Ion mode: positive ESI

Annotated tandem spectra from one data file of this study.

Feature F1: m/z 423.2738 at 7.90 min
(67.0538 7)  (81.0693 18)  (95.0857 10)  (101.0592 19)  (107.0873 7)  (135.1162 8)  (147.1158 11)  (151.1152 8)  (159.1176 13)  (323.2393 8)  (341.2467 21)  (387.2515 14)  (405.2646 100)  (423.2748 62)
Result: Composition C24H39O6+; not identified further. Estimated probability 0.92.
Peak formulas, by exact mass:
- 423.2748 precursor
- 405.2646 C24H37O5+ loss of H2O
- 341.2467 C23H33O2+ loss of CH6O4
- 159.1176 C12H15+
- 135.1162 C10H15+
- 101.0592 C5H9O2+
- 95.0857 C7H11+
- 81.0693 C6H9+
- 67.0538 C5H7+

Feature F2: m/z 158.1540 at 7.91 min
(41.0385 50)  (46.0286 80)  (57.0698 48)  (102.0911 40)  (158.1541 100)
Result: Ion C9H20NO+, likely [M+H]+ of C9H19NO; structure open. Likely class: Carboxylic acids and derivatives. Estimated probability 0.99.
Peak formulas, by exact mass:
- 158.1541 precursor
- 102.0911 C5H12NO+ loss of C4H8
- 57.0698 C4H9+
- 46.0286 CH4NO+
- 41.0385 C3H5+

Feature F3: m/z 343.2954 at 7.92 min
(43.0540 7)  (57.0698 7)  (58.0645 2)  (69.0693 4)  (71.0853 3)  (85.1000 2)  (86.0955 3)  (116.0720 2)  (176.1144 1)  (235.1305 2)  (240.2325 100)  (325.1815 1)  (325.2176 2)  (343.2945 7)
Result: Composition C19H39N2O3+; not identified further. Estimated probability 1.00.
Peak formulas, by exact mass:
- 343.2945 precursor
- 240.2325 C15H30NO+
- 57.0698 C4H9+
- 43.0540 C3H7+

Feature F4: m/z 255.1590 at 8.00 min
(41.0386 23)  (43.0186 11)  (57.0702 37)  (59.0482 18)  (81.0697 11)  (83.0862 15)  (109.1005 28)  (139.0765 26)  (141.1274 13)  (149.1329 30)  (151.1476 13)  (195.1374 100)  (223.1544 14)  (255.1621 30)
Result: Composition C14H23O4+; not identified further. Estimated probability 0.94.
Peak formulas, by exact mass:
- 255.1621 precursor
- 195.1374 C12H19O2+ loss of C2H4O2
- 151.1476 C11H19+
- 149.1329 C11H17+
- 141.1274 C9H17O+
- 109.1005 C8H13+
- 83.0862 C6H11+
- 81.0697 C6H9+
- 59.0482 C3H7O+
- 57.0702 C4H9+
- 43.0186 C2H3O+
- 41.0386 C3H5+

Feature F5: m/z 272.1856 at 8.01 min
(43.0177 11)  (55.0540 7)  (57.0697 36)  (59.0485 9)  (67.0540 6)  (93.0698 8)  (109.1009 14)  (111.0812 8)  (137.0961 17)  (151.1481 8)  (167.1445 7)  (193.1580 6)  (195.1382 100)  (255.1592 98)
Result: Composition C14H26NO4+; not identified further. Estimated probability 1.00.
Peak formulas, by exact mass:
- 255.1592 C14H23O4+ loss of NH3
- 195.1382 C12H19O2+ loss of C2H7NO2
- 193.1580 C13H21O+ loss of CH5NO3
- 151.1481 C11H19+
- 137.0961 C9H13O+
- 111.0812 C7H11O+
- 109.1009 C8H13+
- 93.0698 C7H9+
- 67.0540 C5H7+
- 59.0485 C3H7O+
- 57.0697 C4H9+
- 55.0540 C4H7+
- 43.0177 C2H3O+

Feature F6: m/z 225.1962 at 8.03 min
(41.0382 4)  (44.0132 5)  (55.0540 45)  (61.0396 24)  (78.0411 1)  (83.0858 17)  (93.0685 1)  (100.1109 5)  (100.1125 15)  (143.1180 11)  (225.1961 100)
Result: Putatively Dicyclohexylurea (C13H24N2O, [M+H]+): O=C(NC1CCCCC1)NC1CCCCC1.
Peak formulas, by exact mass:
- 225.1961 precursor
- 143.1180 C7H15N2O+ (piece *NC(=O)NC1CCCCC1)
- 100.1125 C6H14N+ (piece *NC1CCCCC1)
- 83.0858 C6H11+ (piece *C1CCCCC1)
- 55.0540 C4H7+
- 44.0132 CH2NO+
- 41.0382 C3H5+

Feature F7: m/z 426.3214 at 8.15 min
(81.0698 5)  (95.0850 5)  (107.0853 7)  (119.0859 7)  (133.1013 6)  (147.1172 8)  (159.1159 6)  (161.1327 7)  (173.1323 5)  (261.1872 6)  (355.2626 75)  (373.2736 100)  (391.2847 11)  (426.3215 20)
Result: Level 3: C24H40O5 | [M+NH4]+ | cholic acid or isomer | CC(CCC(=O)O)C1CCC2C3C(O)CC4CC(O)CCC4(C)C3CC(O)C12C.
Peak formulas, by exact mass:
- 426.3215 precursor
- 373.2736 C24H37O3+ loss of 2 H2O + NH3
- 355.2626 C24H35O2+ loss of H9NO3
- 173.1323 C13H17+
- 161.1327 C12H17+
- 159.1159 C12H15+
- 147.1172 C11H15+
- 133.1013 C10H13+
- 119.0859 C9H11+
- 107.0853 C8H11+
- 95.0850 C7H11+
- 81.0698 C6H9+

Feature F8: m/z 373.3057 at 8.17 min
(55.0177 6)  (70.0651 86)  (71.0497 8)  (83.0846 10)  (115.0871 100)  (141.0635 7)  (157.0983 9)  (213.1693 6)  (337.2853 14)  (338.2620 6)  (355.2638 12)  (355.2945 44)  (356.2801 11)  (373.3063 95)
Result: Ion C20H41N2O4+, likely [M+H]+ of C20H40N2O4; structure open. Likely class: Carboxylic acids and derivatives. Estimated probability 0.94.
Peak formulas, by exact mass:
- 373.3063 precursor
- 356.2801 C20H38NO4+ loss of NH3
- 355.2945 C20H39N2O3+ loss of H2O
- 337.2853 C20H37N2O2+ loss of 2 H2O
- 115.0871 C5H11N2O+
- 83.0846 C6H11+
- 71.0497 C4H7O+
- 70.0651 C4H8N+
- 55.0177 C3H3O+

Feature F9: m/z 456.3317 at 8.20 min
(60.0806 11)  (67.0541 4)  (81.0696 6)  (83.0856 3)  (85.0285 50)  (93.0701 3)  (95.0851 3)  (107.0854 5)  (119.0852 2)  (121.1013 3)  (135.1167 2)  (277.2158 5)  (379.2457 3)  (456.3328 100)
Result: CAR 18:2;O2, C25H45NO6, [M+H]+; acylcarnitine by its class-specific fragments.
Peak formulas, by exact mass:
- 456.3328 precursor
- 277.2158 C18H29O2+
- 135.1167 C10H15+
- 121.1013 C9H13+
- 119.0852 C9H11+
- 107.0854 C8H11+
- 95.0851 C7H11+
- 93.0701 C7H9+
- 85.0285 C4H5O2+
- 83.0856 C6H11+
- 81.0696 C6H9+
- 67.0541 C5H7+
- 60.0806 C3H10N+

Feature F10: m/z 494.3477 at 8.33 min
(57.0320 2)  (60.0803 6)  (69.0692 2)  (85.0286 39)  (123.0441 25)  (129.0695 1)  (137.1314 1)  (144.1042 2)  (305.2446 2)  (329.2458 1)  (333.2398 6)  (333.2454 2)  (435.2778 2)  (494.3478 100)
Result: Level 3: CAR 21:4;O2 | C28H47NO6 | [M+H]+.
Peak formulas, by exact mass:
- 494.3478 precursor
- 123.0441 C7H7O2+
- 85.0286 C4H5O2+
- 60.0803 C3H10N+

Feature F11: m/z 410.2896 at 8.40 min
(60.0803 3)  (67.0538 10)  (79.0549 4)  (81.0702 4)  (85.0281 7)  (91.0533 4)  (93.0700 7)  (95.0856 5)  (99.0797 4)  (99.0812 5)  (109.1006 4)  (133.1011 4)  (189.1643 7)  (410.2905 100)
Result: Lipid: CAR 16:3;O (C23H39NO5, [M+H]+).
Peak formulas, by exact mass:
- 410.2905 precursor
- 189.1643 C14H21+
- 133.1011 C10H13+
- 109.1006 C8H13+
- 99.0812 C6H11O+
- 99.0797 C6H11O+
- 95.0856 C7H11+
- 93.0700 C7H9+
- 91.0533 C7H7+
- 85.0281 C4H5O2+
- 81.0702 C6H9+
- 79.0549 C6H7+
- 67.0538 C5H7+
- 60.0803 C3H10N+

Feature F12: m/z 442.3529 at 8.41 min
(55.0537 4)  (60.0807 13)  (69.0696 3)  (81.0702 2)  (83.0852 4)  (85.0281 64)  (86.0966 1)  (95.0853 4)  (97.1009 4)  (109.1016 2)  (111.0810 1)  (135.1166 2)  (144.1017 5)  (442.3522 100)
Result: Fragments are those of a acylcarnitine. Mass fits CAR 18:1;O, C25H47NO5, as [M+H]+. The places of the oxygens and of any double bond are not determined.
Peak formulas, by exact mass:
- 442.3522 precursor
- 144.1017 C7H14NO2+
- 97.1009 C7H13+
- 95.0853 C7H11+
- 85.0281 C4H5O2+
- 83.0852 C6H11+
- 69.0696 C5H9+
- 60.0807 C3H10N+
- 55.0537 C4H7+

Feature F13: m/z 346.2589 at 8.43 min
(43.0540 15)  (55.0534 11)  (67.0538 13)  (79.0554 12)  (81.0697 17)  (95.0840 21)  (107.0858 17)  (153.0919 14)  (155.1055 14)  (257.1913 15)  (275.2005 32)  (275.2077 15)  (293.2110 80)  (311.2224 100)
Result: Ion C18H36NO5+, likely [M+NH4]+ of C18H32O5; structure open. Estimated probability 0.90.
Peak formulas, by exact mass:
- 311.2224 C18H31O4+ loss of H2O + NH3
- 293.2110 C18H29O3+ loss of 2 H2O + NH3
- 275.2005 C18H27O2+ loss of H9NO3
- 153.0919 C9H13O2+
- 107.0858 C8H11+
- 81.0697 C6H9+
- 67.0538 C5H7+
- 55.0534 C4H7+
- 43.0540 C3H7+

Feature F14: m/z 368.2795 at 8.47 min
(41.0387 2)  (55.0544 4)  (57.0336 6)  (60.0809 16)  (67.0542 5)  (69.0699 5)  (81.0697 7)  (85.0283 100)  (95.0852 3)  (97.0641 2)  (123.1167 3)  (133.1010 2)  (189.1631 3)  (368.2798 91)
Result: [M+H]+ of CAR 14:2, C21H37NO4 (rule-based lipid annotation).
Peak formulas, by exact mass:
- 368.2798 precursor
- 85.0283 C4H5O2+
- 81.0697 C6H9+
- 69.0699 C5H9+
- 67.0542 C5H7+
- 60.0809 C3H10N+
- 57.0336 C3H5O+

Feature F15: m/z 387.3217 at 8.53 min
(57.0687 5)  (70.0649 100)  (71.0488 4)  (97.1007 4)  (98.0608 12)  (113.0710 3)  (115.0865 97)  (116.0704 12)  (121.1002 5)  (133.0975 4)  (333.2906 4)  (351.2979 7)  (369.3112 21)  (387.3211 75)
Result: Tentative: 3-hydroxyhexadecanoyl ornithine (C21H42N2O4, [M+H]+), CCCCCCCCCCCCCC(O)CC(=O)NC(CCCN)C(=O)O, or a close isomer. The spectrum does not place double bonds or branches.
Peak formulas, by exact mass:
- 387.3211 precursor
- 369.3112 C21H41N2O3+ loss of H2O
- 133.0975 C5H13N2O2+
- 116.0704 C5H10NO2+
- 115.0865 C5H11N2O+
- 113.0710 C5H9N2O+
- 98.0608 C5H8NO+
- 97.1007 C7H13+
- 70.0649 C4H8N+

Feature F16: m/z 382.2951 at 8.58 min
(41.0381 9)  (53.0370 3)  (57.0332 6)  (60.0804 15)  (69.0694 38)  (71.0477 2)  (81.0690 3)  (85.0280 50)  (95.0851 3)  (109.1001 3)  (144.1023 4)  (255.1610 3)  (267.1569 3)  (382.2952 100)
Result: Composition C22H40NO4+; not identified further. Estimated probability 1.00.
Peak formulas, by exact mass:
- 382.2952 precursor
- 144.1023 C7H14NO2+
- 95.0851 C7H11+
- 85.0280 C4H5O2+
- 81.0690 C6H9+
- 69.0694 C5H9+
- 60.0804 C3H10N+
- 57.0332 C3H5O+
- 41.0381 C3H5+

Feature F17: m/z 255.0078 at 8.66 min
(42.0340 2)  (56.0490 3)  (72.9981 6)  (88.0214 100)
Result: Ion C10H11N2S3+, likely [M+H]+ of C10H10N2S3; structure open. Likely class: Benzothiazoles. Estimated probability 0.95.
Chance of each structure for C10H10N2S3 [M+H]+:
- 1,3-benzothiazol-2-yl N,N-dimethylcarbamodithioate, CN(C)C(=S)Sc1nc2ccccc2s1: 47%
- none of these: 53%
Peak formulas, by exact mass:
- 88.0214 C3H6NS+

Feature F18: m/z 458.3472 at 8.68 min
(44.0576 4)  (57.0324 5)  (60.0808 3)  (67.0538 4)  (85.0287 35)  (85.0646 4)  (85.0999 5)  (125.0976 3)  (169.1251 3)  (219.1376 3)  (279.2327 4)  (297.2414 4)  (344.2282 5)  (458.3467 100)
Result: acylcarnitine; CAR 18:1;O2; C25H47NO6; [M+H]+.
Peak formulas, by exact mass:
- 458.3467 precursor
- 297.2414 C18H33O3+
- 279.2327 C18H31O2+
- 219.1376 C14H19O2+
- 85.0646 C5H9O+
- 85.0287 C4H5O2+
- 67.0538 C5H7+
- 60.0808 C3H10N+

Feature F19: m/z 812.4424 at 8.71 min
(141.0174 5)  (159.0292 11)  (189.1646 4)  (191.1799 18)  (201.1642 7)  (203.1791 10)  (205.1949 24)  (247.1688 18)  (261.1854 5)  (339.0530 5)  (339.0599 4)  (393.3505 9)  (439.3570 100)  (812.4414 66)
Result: Ion C41H66NO15+, likely [M+NH4]+ of C41H62O15; structure open. Estimated probability 0.93.
Chance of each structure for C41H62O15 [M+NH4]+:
- Betavulgaroside IV, CC1(C)CCC2(C(=O)O)CCC3(C)C(=CCC4C5(C)CCC(OC6OC(C(=O)O)C(O)C(OC(OCC(=O)O)C(O)C(=O)O)C6O)C(C)(C)C5CCC43C)C2C1: 43%
- CC1C(OC2OC(C(=O)O)C(O)C(O)C2OC2OC(C(=O)O)C(O)C(O)C2O)CCC2(C)C1CCC1(C)C2CC=C2C3CC(C)(C(=O)O)CCC3(C)CCC21C: 7%
- none of these: 50%
Peak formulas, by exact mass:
- 812.4414 precursor
- 439.3570 C30H47O2+
- 393.3505 C29H45+
- 261.1854 C17H25O2+
- 247.1688 C16H23O2+
- 205.1949 C15H25+
- 203.1791 C15H23+
- 201.1642 C15H21+
- 191.1799 C14H23+
- 189.1646 C14H21+
- 159.0292 C6H7O5+
- 141.0174 C6H5O4+

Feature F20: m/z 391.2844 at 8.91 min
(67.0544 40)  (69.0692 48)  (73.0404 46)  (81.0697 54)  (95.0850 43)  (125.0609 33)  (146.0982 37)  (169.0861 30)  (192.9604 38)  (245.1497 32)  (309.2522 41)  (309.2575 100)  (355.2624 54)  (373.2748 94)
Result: Composition C24H39O4+; not identified further. Likely class: Steroids and steroid derivatives. Estimated probability 1.00.
Chance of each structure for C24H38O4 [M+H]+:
- Apocholic acid, CC(CCC(=O)O)C1CCC2=C3CCC4CC(O)CCC4(C)C3CC(O)C21C: 7%
- CC(CCC(=O)O)C1CCC2C3CCC4CCCCC4(C)C3C(=O)C(O)C12C: 5%
- 12-Ketolithocholic acid, CC(CCC(=O)O)C1CCC2C3CCC4CC(O)CCC4(C)C3CC(=O)C12C: 3%
- none of these: 85%
Peak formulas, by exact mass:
- 373.2748 C24H37O3+ loss of H2O
- 355.2624 C24H35O2+ loss of 2 H2O
- 309.2575 C23H33+ loss of CH6O4
- 169.0861 C9H13O3+
- 95.0850 C7H11+
- 81.0697 C6H9+
- 69.0692 C5H9+
- 67.0544 C5H7+

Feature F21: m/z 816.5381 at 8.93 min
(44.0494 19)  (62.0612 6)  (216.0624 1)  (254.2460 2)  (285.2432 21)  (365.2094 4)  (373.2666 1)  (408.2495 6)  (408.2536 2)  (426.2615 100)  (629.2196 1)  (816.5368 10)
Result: No confident match or formula.

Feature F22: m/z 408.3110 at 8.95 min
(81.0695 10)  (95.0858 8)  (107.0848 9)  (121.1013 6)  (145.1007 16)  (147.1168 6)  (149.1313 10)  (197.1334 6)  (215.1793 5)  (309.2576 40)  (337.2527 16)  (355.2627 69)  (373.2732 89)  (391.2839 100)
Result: Tentative: 12-Ketolithocholic acid (C24H38O4, [M+NH4]+), CC(CCC(=O)O)C1CCC2C3CCC4CC(O)CCC4(C)C3CC(=O)C12C, or a close isomer. Belongs to Lipids and lipid-like molecules > Steroids and steroid derivatives.
Peak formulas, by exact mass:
- 391.2839 C24H39O4+ loss of NH3
- 373.2732 C24H37O3+ loss of H2O + NH3
- 355.2627 C24H35O2+ loss of 2 H2O + NH3
- 337.2527 C24H33O+ loss of H9NO3
- 309.2576 C23H33+ loss of CH9NO4
- 215.1793 C16H23+
- 147.1168 C11H15+
- 145.1007 C11H13+
- 121.1013 C9H13+
- 107.0848 C8H11+
- 95.0858 C7H11+
- 81.0695 C6H9+

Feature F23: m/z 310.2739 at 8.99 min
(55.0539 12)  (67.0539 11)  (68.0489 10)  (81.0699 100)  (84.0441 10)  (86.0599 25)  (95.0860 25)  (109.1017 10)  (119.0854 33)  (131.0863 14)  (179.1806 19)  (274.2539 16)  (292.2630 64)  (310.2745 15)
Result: Composition C19H36NO2+; not identified further. Estimated probability 1.00.
Peak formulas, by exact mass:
- 310.2745 precursor
- 292.2630 C19H34NO+ loss of H2O
- 131.0863 C10H11+
- 119.0854 C9H11+
- 109.1017 C8H13+
- 95.0860 C7H11+
- 86.0599 C4H8NO+
- 84.0441 C4H6NO+
- 81.0699 C6H9+
- 68.0489 C4H6N+
- 67.0539 C5H7+
- 55.0539 C4H7+

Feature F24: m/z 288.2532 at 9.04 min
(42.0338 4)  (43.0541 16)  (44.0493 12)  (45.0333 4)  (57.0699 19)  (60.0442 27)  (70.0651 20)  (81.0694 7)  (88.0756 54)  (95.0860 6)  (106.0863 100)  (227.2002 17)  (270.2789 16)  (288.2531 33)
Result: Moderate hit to Lauryl diethanolamide, CCCCCCCCCCCC(=O)N(CCO)CCO; C16H33NO3 as [M+H]+. The formula is firmer than the structure. Chain isomers are possible. Class: Lipids and lipid-like molecules > Fatty Acyls.
Peak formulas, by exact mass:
- 288.2531 precursor
- 227.2002 C14H27O2+ loss of C2H7NO
- 106.0863 C4H12NO2+
- 95.0860 C7H11+
- 88.0756 C4H10NO+
- 81.0694 C6H9+
- 70.0651 C4H8N+
- 57.0699 C4H9+

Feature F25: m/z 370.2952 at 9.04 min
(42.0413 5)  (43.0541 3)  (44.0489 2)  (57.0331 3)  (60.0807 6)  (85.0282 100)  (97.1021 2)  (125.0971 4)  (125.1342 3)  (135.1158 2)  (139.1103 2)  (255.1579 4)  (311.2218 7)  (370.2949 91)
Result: Level 3: CAR 14:1 | C21H39NO4 | [M+H]+.
Peak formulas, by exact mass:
- 370.2949 precursor
- 311.2218 C18H31O4+ loss of C3H9N
- 85.0282 C4H5O2+
- 60.0807 C3H10N+

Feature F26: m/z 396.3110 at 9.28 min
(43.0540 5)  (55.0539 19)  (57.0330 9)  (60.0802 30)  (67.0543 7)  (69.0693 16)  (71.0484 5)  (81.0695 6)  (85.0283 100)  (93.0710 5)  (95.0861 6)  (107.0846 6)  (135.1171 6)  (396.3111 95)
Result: Lipid: CAR 16:2 (C23H41NO4, [M+H]+).
Peak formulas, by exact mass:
- 396.3111 precursor
- 135.1171 C10H15+
- 107.0846 C8H11+
- 95.0861 C7H11+
- 85.0283 C4H5O2+
- 81.0695 C6H9+
- 71.0484 C4H7O+
- 69.0693 C5H9+
- 67.0543 C5H7+
- 60.0802 C3H10N+
- 57.0330 C3H5O+
- 55.0539 C4H7+
- 43.0540 C3H7+

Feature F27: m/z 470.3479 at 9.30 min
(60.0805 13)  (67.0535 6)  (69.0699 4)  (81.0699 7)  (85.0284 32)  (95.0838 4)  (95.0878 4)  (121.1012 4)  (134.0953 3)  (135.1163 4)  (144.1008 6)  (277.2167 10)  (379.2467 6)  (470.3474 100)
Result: CAR 19:2;O2, C26H47NO6, [M+H]+; acylcarnitine by its class-specific fragments.
Peak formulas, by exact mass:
- 470.3474 precursor
- 277.2167 C18H29O2+
- 135.1163 C10H15+
- 121.1012 C9H13+
- 85.0284 C4H5O2+
- 81.0699 C6H9+
- 69.0699 C5H9+
- 67.0535 C5H7+
- 60.0805 C3H10N+

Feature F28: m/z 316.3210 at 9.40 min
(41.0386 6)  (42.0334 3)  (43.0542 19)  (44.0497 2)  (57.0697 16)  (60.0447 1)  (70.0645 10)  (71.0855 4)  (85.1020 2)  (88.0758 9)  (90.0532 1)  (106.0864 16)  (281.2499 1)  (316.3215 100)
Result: Ion C19H42NO2+, likely [M+H]+ of C19H41NO2; structure open. Likely class: Organonitrogen compounds. Estimated probability 0.94.
Chance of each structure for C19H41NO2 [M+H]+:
- 2-[2-hydroxyethyl(pentadecyl)amino]ethanol, CCCCCCCCCCCCCCCN(CCO)CCO: 44%
- 2-[2-hydroxyethyl(13-methyltetradecyl)amino]ethanol, CC(C)CCCCCCCCCCCCN(CCO)CCO: 4%
- none of these: 52%
Peak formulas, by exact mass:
- 316.3215 precursor
- 106.0864 C4H12NO2+
- 88.0758 C4H10NO+
- 85.1020 C6H13+
- 71.0855 C5H11+
- 70.0645 C4H8N+
- 60.0447 C2H6NO+
- 57.0697 C4H9+
- 44.0497 C2H6N+
- 43.0542 C3H7+
- 42.0334 C2H4N+
- 41.0386 C3H5+

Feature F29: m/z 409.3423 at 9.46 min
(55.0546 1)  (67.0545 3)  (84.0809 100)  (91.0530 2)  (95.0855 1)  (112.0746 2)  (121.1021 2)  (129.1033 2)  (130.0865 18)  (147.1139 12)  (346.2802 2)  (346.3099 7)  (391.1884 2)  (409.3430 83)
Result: Ion C24H45N2O3+, likely [M+H]+ of C24H44N2O3; structure open. Estimated probability 0.99.
Peak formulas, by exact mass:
- 409.3430 precursor
- 346.3099 C23H40NO+ loss of CH5NO2
- 130.0865 C6H12NO2+
- 84.0809 C5H10N+

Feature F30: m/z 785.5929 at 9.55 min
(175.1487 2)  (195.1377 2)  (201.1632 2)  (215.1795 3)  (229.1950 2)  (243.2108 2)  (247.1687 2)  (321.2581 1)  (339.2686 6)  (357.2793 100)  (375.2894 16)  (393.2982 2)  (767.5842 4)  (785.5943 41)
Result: Composition C48H81O8+; not identified further. Likely class: Steroids and steroid derivatives. Estimated probability 0.99.
Peak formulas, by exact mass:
- 785.5943 precursor
- 767.5842 C48H79O7+ loss of H2O
- 375.2894 C24H39O3+
- 357.2793 C24H37O2+
- 339.2686 C24H35O+

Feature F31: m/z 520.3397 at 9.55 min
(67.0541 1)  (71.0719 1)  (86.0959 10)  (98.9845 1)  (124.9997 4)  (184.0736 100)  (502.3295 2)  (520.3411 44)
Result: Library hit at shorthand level: LPC 18:2 | C26H50NO7P | [M+H]+. (lysophosphatidylcholine).
Peak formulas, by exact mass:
- 520.3411 precursor
- 502.3295 C26H49NO6P+ loss of H2O
- 184.0736 C5H15NO4P+
- 124.9997 C2H6O4P+
- 98.9845 H4O4P+
- 86.0959 C5H12N+

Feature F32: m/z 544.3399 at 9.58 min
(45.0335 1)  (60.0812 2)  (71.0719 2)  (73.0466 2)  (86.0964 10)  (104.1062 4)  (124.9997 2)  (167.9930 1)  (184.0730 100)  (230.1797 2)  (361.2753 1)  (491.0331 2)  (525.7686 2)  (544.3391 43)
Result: [M+H]+ of LPC 20:4, C28H50NO7P (rule-based lipid annotation).
Peak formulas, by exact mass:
- 544.3391 precursor
- 184.0730 C5H15NO4P+
- 104.1062 C5H14NO+
- 86.0964 C5H12N+

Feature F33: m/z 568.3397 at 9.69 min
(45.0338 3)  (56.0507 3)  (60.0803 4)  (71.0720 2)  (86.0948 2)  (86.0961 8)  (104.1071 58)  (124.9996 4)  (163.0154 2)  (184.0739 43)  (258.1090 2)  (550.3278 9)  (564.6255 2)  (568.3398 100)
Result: [M+H]+ of LPC 22:6, C30H50NO7P (rule-based lipid annotation).
Peak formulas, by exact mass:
- 568.3398 precursor
- 550.3278 C30H49NO6P+ loss of H2O
- 184.0739 C5H15NO4P+
- 124.9996 C2H6O4P+
- 104.1071 C5H14NO+
- 86.0961 C5H12N+
- 60.0803 C3H10N+
- 45.0338 C2H5O+
